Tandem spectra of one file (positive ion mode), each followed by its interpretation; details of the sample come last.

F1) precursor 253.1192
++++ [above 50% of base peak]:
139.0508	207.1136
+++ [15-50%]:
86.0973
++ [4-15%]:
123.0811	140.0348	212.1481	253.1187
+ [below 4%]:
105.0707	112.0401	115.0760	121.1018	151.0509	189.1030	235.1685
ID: The ion is C12H17N2O4+. Likely class: Carboxylic acids and derivatives. Retention time: 5.6 min.

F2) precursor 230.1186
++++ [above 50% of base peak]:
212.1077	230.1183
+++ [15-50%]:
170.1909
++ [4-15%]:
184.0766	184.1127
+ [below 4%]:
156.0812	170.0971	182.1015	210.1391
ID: Main product ions: 212.1077 C14H14NO+, 184.1127 C13H14N+, 184.0766 C12H10NO+. The ion is C14H16NO2+. Retention time: 5.7 min.

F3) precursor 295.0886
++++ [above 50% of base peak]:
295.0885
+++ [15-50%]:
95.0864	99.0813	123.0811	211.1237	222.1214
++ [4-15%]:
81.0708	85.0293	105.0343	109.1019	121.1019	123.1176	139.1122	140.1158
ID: The ion is C15H16N2NaOS+. This ion alone may not settle the call. Retention time: 5.7 min.

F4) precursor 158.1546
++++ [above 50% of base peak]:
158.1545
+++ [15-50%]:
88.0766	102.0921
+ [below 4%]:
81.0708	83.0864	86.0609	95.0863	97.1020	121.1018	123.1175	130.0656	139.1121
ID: Likely formula C9H19NO ([M+H]+, ion C9H20NO+). Retention time: 5.4 min.
Chance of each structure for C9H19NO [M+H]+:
  30% Nonanamide, CCCCCCCCC(N)=O
  70% not listed

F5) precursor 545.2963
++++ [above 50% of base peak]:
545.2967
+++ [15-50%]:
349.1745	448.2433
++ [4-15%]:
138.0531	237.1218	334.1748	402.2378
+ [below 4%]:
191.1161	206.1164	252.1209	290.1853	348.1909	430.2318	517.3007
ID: Likely formula C26H42N4O7 ([M+Na]+, ion C26H42N4NaO7+). Retention time: 5.6 min.

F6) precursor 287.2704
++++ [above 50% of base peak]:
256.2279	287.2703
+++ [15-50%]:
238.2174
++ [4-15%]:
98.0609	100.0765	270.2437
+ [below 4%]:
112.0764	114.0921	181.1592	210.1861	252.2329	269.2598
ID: Peaks explained: 270.2437 C16H32NO2+, 256.2279 C15H30NO2+, 238.2174 C15H28NO+, 98.0609 C5H8NO+. Likely formula C16H34N2O2 ([M+H]+, ion C16H35N2O2+). Retention time: 5.5 min.

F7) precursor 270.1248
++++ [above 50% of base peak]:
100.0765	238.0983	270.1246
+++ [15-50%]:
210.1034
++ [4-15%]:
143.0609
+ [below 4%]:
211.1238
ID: Likely formula C15H15N3O2 ([M+H]+, ion C15H16N3O2+). Retention time: 5.4 min.

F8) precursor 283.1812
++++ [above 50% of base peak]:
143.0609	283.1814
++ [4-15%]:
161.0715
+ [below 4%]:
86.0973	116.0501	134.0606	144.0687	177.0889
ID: Peaks explained: 161.0715 C9H9N2O+, 143.0609 C9H7N2+. Likely formula C18H22N2O ([M+H]+, ion C18H23N2O+). Retention time: 5.4 min.
Chance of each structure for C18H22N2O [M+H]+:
  15% (4-aminoquinolin-2-yl)-(2-ethylcyclohexyl)methanone, CCC1CCCCC1C(=O)c1cc(N)c2ccccc2n1
  4% (4-aminoquinolin-2-yl)-(3,5-dimethylcyclohexyl)methanone, CC1CC(C)CC(C(=O)c2cc(N)c3ccccc3n2)C1
  81% not listed

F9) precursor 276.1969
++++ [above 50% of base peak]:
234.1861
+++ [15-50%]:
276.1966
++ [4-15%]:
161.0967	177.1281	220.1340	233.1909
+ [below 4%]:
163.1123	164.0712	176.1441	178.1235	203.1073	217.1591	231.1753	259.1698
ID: The ion is C17H26NO2+. Retention time: 5.7 min.

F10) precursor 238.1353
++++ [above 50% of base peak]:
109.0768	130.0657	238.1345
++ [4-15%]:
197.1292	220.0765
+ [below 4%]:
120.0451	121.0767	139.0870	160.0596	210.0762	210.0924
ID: Fragments: 130.0657 C9H8N+, 109.0768 C6H9N2+. Likely formula C15H15N3 ([M+H]+, ion C15H16N3+). Likely class: Indoles and derivatives. Retention time: 5.5 min.
Chance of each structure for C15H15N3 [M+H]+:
  10% N-(1H-indol-3-ylmethyl)-1-pyridin-4-ylmethanamine, c1ccc2c(CNCc3ccncc3)c[nH]c2c1
  4% 6-[2-(1H-indol-6-yl)ethyl]pyridin-2-amine, Nc1cccc(CCc2ccc3cc[nH]c3c2)n1
  3% N-(1H-indol-3-ylmethyl)-1-pyridin-3-ylmethanamine, c1cncc(CNCc2c[nH]c3ccccc23)c1
  83% not listed

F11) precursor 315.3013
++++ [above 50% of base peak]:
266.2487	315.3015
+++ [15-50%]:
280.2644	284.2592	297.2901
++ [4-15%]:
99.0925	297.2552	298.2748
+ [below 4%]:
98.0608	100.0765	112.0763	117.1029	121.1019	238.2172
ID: Likely formula C18H38N2O2 ([M+H]+, ion C18H39N2O2+). Retention time: 5.5 min.

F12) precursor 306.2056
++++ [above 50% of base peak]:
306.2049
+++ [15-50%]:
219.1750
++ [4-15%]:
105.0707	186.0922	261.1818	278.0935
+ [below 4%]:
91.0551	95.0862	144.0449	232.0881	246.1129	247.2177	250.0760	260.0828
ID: The ion is C16H29NNaO3+. This ion alone may not settle the call. Retention time: 5.7 min.

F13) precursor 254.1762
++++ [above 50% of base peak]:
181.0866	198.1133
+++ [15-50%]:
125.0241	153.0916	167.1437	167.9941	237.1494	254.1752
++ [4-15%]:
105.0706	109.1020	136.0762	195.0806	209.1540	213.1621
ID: Fragments: 237.1494 C14H21O3+, 198.1133 C10H16NO3+, 181.0866 C10H13O3+. The ion is C14H24NO3+. Retention time: 5.4 min.

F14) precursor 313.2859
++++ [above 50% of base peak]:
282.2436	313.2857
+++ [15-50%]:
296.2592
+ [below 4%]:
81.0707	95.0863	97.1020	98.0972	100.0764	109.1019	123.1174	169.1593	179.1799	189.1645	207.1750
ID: Likely formula C18H36N2O2 ([M+H]+, ion C18H37N2O2+). Retention time: 5.7 min.

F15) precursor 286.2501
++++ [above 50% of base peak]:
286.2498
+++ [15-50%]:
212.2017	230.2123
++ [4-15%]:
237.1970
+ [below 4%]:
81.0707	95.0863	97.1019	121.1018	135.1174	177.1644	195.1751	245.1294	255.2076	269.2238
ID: Fragments: 237.1970 C14H25N2O+, 230.2123 C13H28NO2+, 212.2017 C13H26NO+, 195.1751 C13H23O+, 177.1644 C13H21+, 95.0863 C7H11+. Formula only (level 4): C15H31N3O2, [M+H]+. Retention time: 5.3 min.

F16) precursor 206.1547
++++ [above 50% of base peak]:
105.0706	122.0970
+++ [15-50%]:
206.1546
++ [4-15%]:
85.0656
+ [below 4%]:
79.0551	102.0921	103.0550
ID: Assigned ions: 122.0970 C8H12N+, 105.0706 C8H9+, 85.0656 C5H9O+. Likely formula C13H19NO ([M+H]+, ion C13H20NO+). Likely class: Fatty Acyls. Retention time: 5.4 min.
Chance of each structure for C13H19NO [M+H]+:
  19% N-(2-phenylethyl)pentanamide, CCCCC(=O)NCCc1ccccc1
  19% 3-methyl-n-(2-phenylethyl)butanamide, CC(C)CC(=O)NCCc1ccccc1
  3% 2-Methylbutyric acid 2-phenylethylamide, CCC(C)C(=O)NCCc1ccccc1
  59% not listed

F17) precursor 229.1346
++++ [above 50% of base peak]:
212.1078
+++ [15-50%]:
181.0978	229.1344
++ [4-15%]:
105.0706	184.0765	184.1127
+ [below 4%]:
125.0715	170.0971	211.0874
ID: Assigned ions: 212.1078 C14H14NO+, 184.1127 C13H14N+, 184.0765 C12H10NO+, 105.0706 C8H9+. The ion is C14H17N2O+. Retention time: 5.4 min.

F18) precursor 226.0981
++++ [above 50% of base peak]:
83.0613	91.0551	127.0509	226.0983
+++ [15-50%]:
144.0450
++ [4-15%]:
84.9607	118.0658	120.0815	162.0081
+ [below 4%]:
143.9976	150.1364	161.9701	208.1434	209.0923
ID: Likely formula C13H11N3O ([M+H]+, ion C13H12N3O+). Likely class: Indoles and derivatives. Retention time: 5.5 min.
Chance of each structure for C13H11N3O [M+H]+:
  15% 1H-indol-3-yl-(1-methylimidazol-2-yl)methanone, Cn1ccnc1C(=O)c1c[nH]c2ccccc12
  3% Cc1c[nH]c(C(=O)c2c[nH]c3ccccc23)n1 (in silico)
  82% not listed

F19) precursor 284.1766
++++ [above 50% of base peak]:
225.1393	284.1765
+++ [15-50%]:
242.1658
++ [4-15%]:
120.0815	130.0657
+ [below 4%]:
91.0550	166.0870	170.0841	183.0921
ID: Tentative composition C17H22N3O+. Retention time: 5.3 min.

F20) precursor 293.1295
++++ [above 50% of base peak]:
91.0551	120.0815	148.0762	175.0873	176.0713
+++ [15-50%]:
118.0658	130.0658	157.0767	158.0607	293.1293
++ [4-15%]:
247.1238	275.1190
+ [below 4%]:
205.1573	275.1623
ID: Likely formula C18H16N2O2 ([M+H]+, ion C18H17N2O2+). Retention time: 5.4 min.

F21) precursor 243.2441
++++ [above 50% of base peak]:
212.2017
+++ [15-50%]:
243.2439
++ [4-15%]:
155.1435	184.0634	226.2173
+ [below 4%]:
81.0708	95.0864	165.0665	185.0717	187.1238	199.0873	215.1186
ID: Likely formula C14H30N2O ([M+H]+, ion C14H31N2O+). Retention time: 5.4 min.
Chance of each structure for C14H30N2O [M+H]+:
  18% N-[3-(methylamino)propyl]decanamide, CCCCCCCCCC(=O)NCCCNC (in silico)
  82% not listed

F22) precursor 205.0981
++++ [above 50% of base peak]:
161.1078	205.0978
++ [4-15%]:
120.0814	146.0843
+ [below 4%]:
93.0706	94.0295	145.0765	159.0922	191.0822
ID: Likely formula C11H12N2O2 ([M+H]+, ion C11H13N2O2+). Retention time: 5.7 min.
Chance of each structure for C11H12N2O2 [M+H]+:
  40% methyl 5,6-dimethylbenzimidazole-1-carboxylate, COC(=O)n1cnc2cc(C)c(C)cc21
  4% Cc1cc2nc(C)n(C(=O)O)c2cc1C (in silico)
  56% not listed

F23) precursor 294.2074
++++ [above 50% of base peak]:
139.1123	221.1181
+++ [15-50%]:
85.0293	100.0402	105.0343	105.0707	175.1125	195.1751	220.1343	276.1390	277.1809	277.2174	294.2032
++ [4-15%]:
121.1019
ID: The ion is C17H28NO3+. Retention time: 5.7 min.

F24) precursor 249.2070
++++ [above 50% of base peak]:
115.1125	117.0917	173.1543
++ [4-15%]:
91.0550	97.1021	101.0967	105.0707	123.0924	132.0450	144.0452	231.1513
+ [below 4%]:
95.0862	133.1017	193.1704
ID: Likely formula C13H28O4 ([M+H]+, ion C13H29O4+). Likely class: Organooxygen compounds. Retention time: 5.7 min.
Chance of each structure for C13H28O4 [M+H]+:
  30% Tri(propylene glycol) butyl ether, CCCCOCC(C)OCC(C)OCC(C)O
  8% 2-[2-(2-butoxypropoxy)propoxy]propan-1-ol, CCCCOC(C)COC(C)COC(C)CO
  4% 1-[1-(2-butoxypropoxy)propan-2-yloxy]propan-2-ol, CCCCOC(C)COCC(C)OCC(C)O
  58% not listed

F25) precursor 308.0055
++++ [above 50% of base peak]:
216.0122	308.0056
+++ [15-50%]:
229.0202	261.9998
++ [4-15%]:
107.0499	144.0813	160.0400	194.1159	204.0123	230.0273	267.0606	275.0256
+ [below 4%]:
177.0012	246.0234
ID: Likely formula C13H9NO4S2 ([M+H]+, ion C13H10NO4S2+). Retention time: 5.6 min.

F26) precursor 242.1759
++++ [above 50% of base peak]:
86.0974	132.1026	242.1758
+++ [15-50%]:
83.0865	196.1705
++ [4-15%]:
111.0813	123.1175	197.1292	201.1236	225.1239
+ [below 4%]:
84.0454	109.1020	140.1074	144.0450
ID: Fragment formulas: 196.1705 C12H22NO+, 132.1026 C6H14NO2+, 86.0974 C5H12N+, 83.0865 C6H11+. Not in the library, but it fragments like FA 8:2 amide of leucine offset by -12.0000 = -C. Formula C13H23NO3, [M+H]+. Treat the relationship as a lead only. Retention time: 5.6 min.

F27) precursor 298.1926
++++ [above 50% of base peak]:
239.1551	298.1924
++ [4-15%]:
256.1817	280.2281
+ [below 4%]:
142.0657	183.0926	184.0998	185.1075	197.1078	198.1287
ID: Likely formula C18H23N3O ([M+H]+, ion C18H24N3O+). Retention time: 5.6 min.

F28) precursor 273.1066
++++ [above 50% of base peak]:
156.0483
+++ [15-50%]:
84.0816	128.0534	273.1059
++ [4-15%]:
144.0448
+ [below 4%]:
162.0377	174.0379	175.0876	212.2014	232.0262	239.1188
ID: The ion is C15H17N2OS+. Retention time: 5.7 min.

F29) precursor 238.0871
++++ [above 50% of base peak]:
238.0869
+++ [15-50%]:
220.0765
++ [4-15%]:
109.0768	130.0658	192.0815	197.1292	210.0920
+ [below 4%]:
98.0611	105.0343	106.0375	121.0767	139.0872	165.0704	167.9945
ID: Likely formula C15H11NO2 ([M+H]+, ion C15H12NO2+). Retention time: 5.6 min.
Chance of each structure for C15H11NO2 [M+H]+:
  5% 3-[(2-hydroxyphenyl)methylidene]-1H-indol-2-one, O=C1Nc2ccccc2C1=Cc1ccccc1O
  5% 3-[(4-hydroxyphenyl)methylidene]-1H-indol-2-one, O=C1Nc2ccccc2C1=Cc1ccc(O)cc1
  4% 2-[(2-hydroxyphenyl)methylidene]-1H-indol-3-one, O=C1C(=Cc2ccccc2O)Nc2ccccc21
  86% not listed

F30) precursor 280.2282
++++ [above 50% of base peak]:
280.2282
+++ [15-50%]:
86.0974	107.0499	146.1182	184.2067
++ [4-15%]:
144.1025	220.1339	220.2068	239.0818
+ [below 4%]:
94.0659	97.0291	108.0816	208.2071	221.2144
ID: Tentative composition C17H30NO2+. Retention time: 5.5 min.

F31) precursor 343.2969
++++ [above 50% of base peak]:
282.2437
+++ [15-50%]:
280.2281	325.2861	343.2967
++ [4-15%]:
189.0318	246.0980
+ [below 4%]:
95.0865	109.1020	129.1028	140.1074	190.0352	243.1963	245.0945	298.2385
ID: The ion is C19H39N2O3+. Retention time: 5.4 min.

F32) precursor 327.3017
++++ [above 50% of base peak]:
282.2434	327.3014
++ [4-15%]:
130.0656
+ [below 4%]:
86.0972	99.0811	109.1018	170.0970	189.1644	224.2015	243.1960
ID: The ion is C19H39N2O2+. Likely class: Fatty Acyls. Retention time: 5.5 min.

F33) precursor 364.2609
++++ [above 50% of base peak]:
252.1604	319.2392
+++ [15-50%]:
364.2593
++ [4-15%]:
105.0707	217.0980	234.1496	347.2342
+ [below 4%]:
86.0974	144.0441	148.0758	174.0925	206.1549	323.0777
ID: Main product ions: 347.2342 C20H31N2O3+, 319.2392 C19H31N2O2+, 252.1604 C14H22NO3+, 234.1496 C14H20NO2+, 105.0707 C8H9+. The ion is C20H34N3O3+. Retention time: 5.7 min.

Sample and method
Organisms in the study include: Epicoccum, Bacillus
Instrument: Q Exactive
Preparation in this study: Crude extracts of 1 L cultures grown for 1 week; analysed on a Q Exactive mass spectrometer.
Material: crude extract of culture
Time: 1 week
Project: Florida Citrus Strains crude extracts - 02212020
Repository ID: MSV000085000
